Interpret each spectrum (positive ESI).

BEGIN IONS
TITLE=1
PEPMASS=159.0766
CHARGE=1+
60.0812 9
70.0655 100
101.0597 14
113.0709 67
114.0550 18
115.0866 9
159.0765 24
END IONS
Composition C6H11N2O3+; not identified further. Class: Carboxylic acids and derivatives. (p = 1.00). RT 16 s.
Annotated peaks: 60.0812 = C3H10N+ (loss of C3HNO3); 70.0655 = C4H8N+ (loss of C2H3NO3); 101.0597 = C5H9O2+ (loss of CH2N2O); 113.0709 = C5H9N2O+ (loss of CH2O2); 114.0550 = C5H8NO2+ (loss of CH3NO); 115.0866 = C5H11N2O+ (loss of CO2); 159.0765 = C6H11N2O3+ precursor

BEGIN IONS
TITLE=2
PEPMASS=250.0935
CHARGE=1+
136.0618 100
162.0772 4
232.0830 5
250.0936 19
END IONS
Composition C10H12N5O3+; not identified further. (p = 1.00). RT 27 s.
Ranked candidates: 0.30 Adenosine, Nc1ncnc2c1ncn2C1OC(CO)C(O)C1O as [M+H-H2O]+; 0.07 Nc1ncnc2c1ncn2C1OC(CO)=CC1O as [M+H]+; 0.05 5-(6-aminopurin-9-yl)-3-hydroxyoxolane-2-carbaldehyde, Nc1ncnc2c1ncn2C1CC(O)C(C=O)O1 as [M+H]+; 0.58 other
Annotated peaks: 136.0618 = C5H6N5+ (loss of C5H6O3); 162.0772 = C7H8N5+ (loss of C3H4O3); 232.0830 = C10H10N5O2+ (loss of H2O); 250.0936 = C10H12N5O3+ precursor

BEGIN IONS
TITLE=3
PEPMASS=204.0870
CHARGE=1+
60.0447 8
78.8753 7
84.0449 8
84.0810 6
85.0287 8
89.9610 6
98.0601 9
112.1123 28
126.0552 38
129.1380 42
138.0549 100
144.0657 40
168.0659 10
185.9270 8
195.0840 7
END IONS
Composition C8H14NO5+; not identified further. Class: Organooxygen compounds. (p = 1.00). RT 38 s.
Annotated peaks: 60.0447 = C2H6NO+ (loss of C6H8O4); 84.0449 = C4H6NO+ (loss of C4H8O4); 84.0810 = C5H10N+ (loss of C3H4O5); 85.0287 = C4H5O2+ (loss of C4H9NO3); 98.0601 = C5H8NO+ (loss of C3H6O4); 126.0552 = C6H8NO2+ (loss of C2H6O3); 138.0549 = C7H8NO2+ (loss of CH6O3); 144.0657 = C6H10NO3+ (loss of C2H4O2); 168.0659 = C8H10NO3+ (loss of 2 H2O)

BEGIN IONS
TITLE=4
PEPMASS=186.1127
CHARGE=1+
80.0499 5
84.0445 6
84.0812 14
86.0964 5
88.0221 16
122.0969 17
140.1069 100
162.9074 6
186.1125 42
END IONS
C9H16NO3+; most likely C9H15NO3 as [M+H]+. No structure assigned. Class: Carboxylic acids and derivatives. (p = 0.92). RT 160 s.
Annotated peaks: 80.0499 = C5H6N+ (loss of C4H10O3); 84.0445 = C4H6NO+ (loss of C5H10O2); 84.0812 = C5H10N+ (loss of C4H6O3); 86.0964 = C5H12N+ (loss of C4H4O3); 122.0969 = C8H12N+ (loss of CH2O2 + H2O); 140.1069 = C8H14NO+ (loss of CH2O2); 186.1125 = C9H16NO3+ precursor

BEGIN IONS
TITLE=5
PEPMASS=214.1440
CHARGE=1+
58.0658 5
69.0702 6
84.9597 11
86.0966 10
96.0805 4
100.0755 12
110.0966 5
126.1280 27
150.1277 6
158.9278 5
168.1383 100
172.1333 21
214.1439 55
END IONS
C11H20NO3+; most likely C11H19NO3 as [M+H]+. No structure assigned. Class: Carboxylic acids and derivatives. (p = 0.94). RT 231 s.
Ranked candidates for C11H19NO3 [M+H]+: 0.30 4-methyl-2-[[(Z)-4-oxopent-2-en-2-yl]amino]pentanoic acid, CC(=O)C=C(C)NC(CC(C)C)C(=O)O; 0.03 CCC(C)C(NC(C)=CC(C)=O)C(=O)O (in silico); 0.67 other
Annotated peaks: 58.0658 = C3H8N+ (loss of C8H12O3); 69.0702 = C5H9+ (loss of C6H11NO3); 86.0966 = C5H12N+ (loss of C6H8O3); 96.0805 = C6H10N+ (loss of C5H10O3); 100.0755 = C5H10NO+ (loss of C6H10O2); 110.0966 = C7H12N+ (loss of C4H8O3); 126.1280 = C8H16N+ (loss of C3H4O3); 150.1277 = C10H16N+ (loss of CH2O2 + H2O); 168.1383 = C10H18NO+ (loss of CH2O2); 172.1333 = C9H18NO2+ (loss of C2H2O); 214.1439 = C11H20NO3+ precursor

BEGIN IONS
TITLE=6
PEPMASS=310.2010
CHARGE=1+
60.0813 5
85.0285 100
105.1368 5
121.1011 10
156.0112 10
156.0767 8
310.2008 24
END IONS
Composition C17H28NO4+; not identified further. Class: Fatty Acyls. (p = 0.94). RT 232 s.
Annotated peaks: 60.0813 = C3H10N+; 85.0285 = C4H5O2+; 121.1011 = C9H13+ (loss of C8H15NO4); 310.2008 = C17H28NO4+ precursor

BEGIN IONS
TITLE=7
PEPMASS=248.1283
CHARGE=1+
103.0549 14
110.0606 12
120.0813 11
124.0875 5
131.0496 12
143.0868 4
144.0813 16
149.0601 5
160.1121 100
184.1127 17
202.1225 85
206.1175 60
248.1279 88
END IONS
C14H18NO3+; most likely C14H17NO3 as [M+H]+. No structure assigned. Class: Carboxylic acids and derivatives. (p = 0.99). RT 241 s.
Ranked candidates for C14H17NO3 [M+H]+: 0.44 2-(4-oxopent-2-en-2-ylamino)-3-phenylpropanoic acid, CC(=O)C=C(C)NC(Cc1ccccc1)C(=O)O; 0.56 other
Annotated peaks: 103.0549 = C8H7+ (loss of C6H11NO3); 110.0606 = C6H8NO+ (loss of C8H10O2); 120.0813 = C8H10N+ (loss of C6H8O3); 131.0496 = C9H7O+ (loss of C5H11NO2); 144.0813 = C10H10N+ (loss of C4H8O3); 149.0601 = C9H9O2+ (loss of C5H9NO); 160.1121 = C11H14N+ (loss of C3H4O3); 184.1127 = C13H14N+ (loss of CH2O2 + H2O); 202.1225 = C13H16NO+ (loss of CH2O2); 206.1175 = C12H16NO2+ (loss of C2H2O); 248.1279 = C14H18NO3+ precursor

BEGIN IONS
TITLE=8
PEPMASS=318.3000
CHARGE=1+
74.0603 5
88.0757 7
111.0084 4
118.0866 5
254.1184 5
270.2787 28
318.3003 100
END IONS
Composition C18H40NO3+; not identified further. (p = 0.99). RT 343 s.
Ranked candidates for C18H39NO3 [M+H]+: 0.27 N,N-bis(2-hydroxyethyl)tetradecan-1-amine oxide, CCCCCCCCCCCCCC[N+]([O-])(CCO)CCO; 0.73 other
Annotated peaks: 74.0603 = C3H8NO+; 88.0757 = C4H10NO+; 118.0866 = C5H12NO2+; 270.2787 = C17H36NO+ (loss of CH4O2); 318.3003 = C18H40NO3+ precursor

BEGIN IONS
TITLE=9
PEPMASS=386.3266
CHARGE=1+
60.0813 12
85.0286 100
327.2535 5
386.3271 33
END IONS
Level 3: CAR 15:0 | C22H43NO4 | [M+H]+. RT 380 s.
Annotated peaks: 60.0813 = C3H10N+; 85.0286 = C4H5O2+; 327.2535 = C19H35O4+ (loss of C3H9N); 386.3271 = C22H44NO4+ precursor

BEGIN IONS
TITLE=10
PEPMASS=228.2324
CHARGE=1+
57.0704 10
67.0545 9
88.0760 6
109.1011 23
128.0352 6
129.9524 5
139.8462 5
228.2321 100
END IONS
C14H30NO+; most likely C14H29NO as [M+H]+. No structure assigned. (p = 0.95). RT 409 s.
Ranked candidates for C14H29NO [M+H]+: 0.48 Tetradecanamide, CCCCCCCCCCCCCC(N)=O; 0.03 CCCCC1(CC)C(O)C(C)(C)C1N(C)C; 0.49 other
Annotated peaks: 57.0704 = C4H9+ (loss of C10H21NO); 67.0545 = C5H7+ (loss of C9H23NO); 88.0760 = C4H10NO+ (loss of C10H20); 109.1011 = C8H13+ (loss of C6H17NO); 228.2321 = C14H30NO+ precursor

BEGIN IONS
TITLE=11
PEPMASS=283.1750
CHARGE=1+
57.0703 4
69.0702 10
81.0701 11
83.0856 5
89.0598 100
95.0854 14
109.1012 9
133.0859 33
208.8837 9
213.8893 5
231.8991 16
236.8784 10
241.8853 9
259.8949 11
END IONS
Composition C12H27O7+; not identified further. Class: Organooxygen compounds. May be an in-source fragment. (p = 1.00). RT 444 s.
Annotated peaks: 57.0703 = C4H9+; 69.0702 = C5H9+; 81.0701 = C6H9+; 83.0856 = C6H11+; 89.0598 = C4H9O2+ (loss of C8H18O5); 95.0854 = C7H11+ (loss of C5H16O7); 109.1012 = C8H13+ (loss of C4H14O7); 133.0859 = C6H13O3+ (loss of C6H14O4)

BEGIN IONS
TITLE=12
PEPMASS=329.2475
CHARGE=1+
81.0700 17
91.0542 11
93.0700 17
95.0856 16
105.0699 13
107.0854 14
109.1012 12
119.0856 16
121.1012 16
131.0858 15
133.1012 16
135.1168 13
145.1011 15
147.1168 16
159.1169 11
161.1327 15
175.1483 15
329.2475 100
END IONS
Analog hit: FA 20:4;O | [M+H-H2O]+ | delta +26.0157 | +C2H2. That gives C22H33O2+. Reads as C2H2 more (two carbons and a double bond). The link is tentative. RT 465 s.
Annotated peaks: 81.0700 = C6H9+; 91.0542 = C7H7+; 93.0700 = C7H9+; 95.0856 = C7H11+; 105.0699 = C8H9+; 107.0854 = C8H11+; 109.1012 = C8H13+; 119.0856 = C9H11+; 121.1012 = C9H13+; 131.0858 = C10H11+ (loss of C12H22O2); 133.1012 = C10H13+ (loss of C12H20O2); 135.1168 = C10H15+ (loss of C12H18O2); 145.1011 = C11H13+ (loss of C11H20O2); 147.1168 = C11H15+ (loss of C11H18O2); 159.1169 = C12H15+ (loss of C10H18O2); 161.1327 = C12H17+ (loss of C10H16O2); 175.1483 = C13H19+ (loss of C9H14O2); 329.2475 = C22H33O2+ precursor

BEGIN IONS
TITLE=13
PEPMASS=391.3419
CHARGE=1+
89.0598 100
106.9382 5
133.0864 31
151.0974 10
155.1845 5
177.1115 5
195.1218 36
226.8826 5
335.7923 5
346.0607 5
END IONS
Composition C22H47O5+; not identified further. Another ion of the same compound would help confirm this. (p = 0.96). RT 471 s.
Annotated peaks: 151.0974 = C6H15O4+; 195.1218 = C8H19O5+ (loss of C14H28)

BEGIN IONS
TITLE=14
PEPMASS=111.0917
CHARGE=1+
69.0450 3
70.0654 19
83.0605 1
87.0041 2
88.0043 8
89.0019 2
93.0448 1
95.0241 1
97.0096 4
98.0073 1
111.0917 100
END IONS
Composition C6H11N2+; not identified further. (p = 1.00). RT 707 s.
Annotated peaks: 69.0450 = C3H5N2+ (loss of C3H6); 70.0654 = C4H8N+ (loss of C2H3N); 83.0605 = C4H7N2+ (loss of C2H4); 111.0917 = C6H11N2+ precursor

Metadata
Sample origin: Mus musculus
MS platform: Q Exactive
Study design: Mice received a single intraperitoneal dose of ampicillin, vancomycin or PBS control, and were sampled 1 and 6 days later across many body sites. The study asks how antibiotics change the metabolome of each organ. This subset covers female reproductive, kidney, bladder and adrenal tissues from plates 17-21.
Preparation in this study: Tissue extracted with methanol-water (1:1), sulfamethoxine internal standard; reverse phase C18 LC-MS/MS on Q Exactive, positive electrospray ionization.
Sample metadata: method: C18 reverse phase, positive ESI, Q Exactive; sex: female; extract: methanol-water (1:1); material: uterine cervix
Data set: ABX 3D Mouse Plates 17-21
Tags: Antibiotics, mouse models
Repository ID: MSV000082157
